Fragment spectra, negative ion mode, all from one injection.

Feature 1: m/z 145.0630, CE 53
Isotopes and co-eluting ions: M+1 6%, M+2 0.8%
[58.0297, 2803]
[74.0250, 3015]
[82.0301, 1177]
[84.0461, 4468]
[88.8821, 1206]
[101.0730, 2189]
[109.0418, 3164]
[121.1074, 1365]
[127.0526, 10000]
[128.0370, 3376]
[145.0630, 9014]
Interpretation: Ion C5H9N2O3-, likely [M-H]- of C5H10N2O3; structure open. (p = 0.90). RT = 12.3 min.
Peaks:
- 145.0630 precursor
- 127.0526 C5H7N2O2- (H2O lost)
- 109.0418 C5H5N2O- (2 H2O lost)
- 101.0730 C4H9N2O- (CO2 lost)
- 84.0461 C4H6NO- (CH3NO2 lost)
- 82.0301 C4H4NO- (CH5NO2 lost)
- 74.0250 C2H4NO2- (C3H5NO lost)
- 58.0297 C2H4NO- (C3H5NO2 lost)
Chance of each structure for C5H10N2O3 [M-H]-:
- 15% Glutamine, NC(=O)CCC(N)C(=O)O
- 5% Ala-gly, CC(N)C(=O)NCC(=O)O
- 80% none of these

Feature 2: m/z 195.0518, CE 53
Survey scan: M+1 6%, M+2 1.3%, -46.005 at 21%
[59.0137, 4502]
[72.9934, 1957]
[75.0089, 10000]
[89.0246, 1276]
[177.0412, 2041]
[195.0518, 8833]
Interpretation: The ion is C6H11O7-. (p = 0.92). RT = 13.3 min.
Peaks:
- 195.0518 precursor
- 177.0412 C6H9O6- (H2O lost)
- 89.0246 C3H5O3-
- 75.0089 C2H3O3-
- 72.9934 C2HO3-
- 59.0137 C2H3O2-

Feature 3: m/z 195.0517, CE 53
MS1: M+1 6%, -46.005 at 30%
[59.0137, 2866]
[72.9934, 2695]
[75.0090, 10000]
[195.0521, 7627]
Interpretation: The ion is C6H11O7-. (p = 0.92). RT = 13.7 min.
Peaks:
- 195.0521 precursor
- 75.0090 C2H3O3-
- 72.9934 C2HO3-
- 59.0137 C2H3O2-

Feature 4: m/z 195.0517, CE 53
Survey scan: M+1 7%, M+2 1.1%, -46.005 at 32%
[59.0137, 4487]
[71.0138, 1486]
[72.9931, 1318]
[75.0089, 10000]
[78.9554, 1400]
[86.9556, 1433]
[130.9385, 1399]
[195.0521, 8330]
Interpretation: The ion is C6H11O7-. (p = 0.92). RT = 14.1 min.
Peaks:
- 195.0521 precursor
- 75.0089 C2H3O3-
- 72.9931 C2HO3-
- 71.0138 C3H3O2-
- 59.0137 C2H3O2-

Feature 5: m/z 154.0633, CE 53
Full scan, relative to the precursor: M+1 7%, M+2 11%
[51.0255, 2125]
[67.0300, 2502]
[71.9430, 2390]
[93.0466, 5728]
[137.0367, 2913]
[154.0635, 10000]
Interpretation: The ion is C6H8N3O2-. Class: Carboxylic acids and derivatives. (p = 0.92). RT = 15.9 min.
Peaks:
- 154.0635 precursor
- 137.0367 C6H5N2O2- (NH3 lost)
- 93.0466 C5H5N2- (CH3NO2 lost)
- 67.0300 C3H3N2- (C3H5NO2 lost)

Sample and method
Species: Rattus norvegicus
Acquired on: Thermo Q Exactive Orbitrap
Preparation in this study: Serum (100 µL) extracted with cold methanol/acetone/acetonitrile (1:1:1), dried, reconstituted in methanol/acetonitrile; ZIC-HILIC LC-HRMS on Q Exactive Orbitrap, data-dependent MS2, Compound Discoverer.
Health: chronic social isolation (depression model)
Treatment: fluoxetine
Material: serum
Dose: 15 mg/kg/day
Time: 3 weeks treatment
Project: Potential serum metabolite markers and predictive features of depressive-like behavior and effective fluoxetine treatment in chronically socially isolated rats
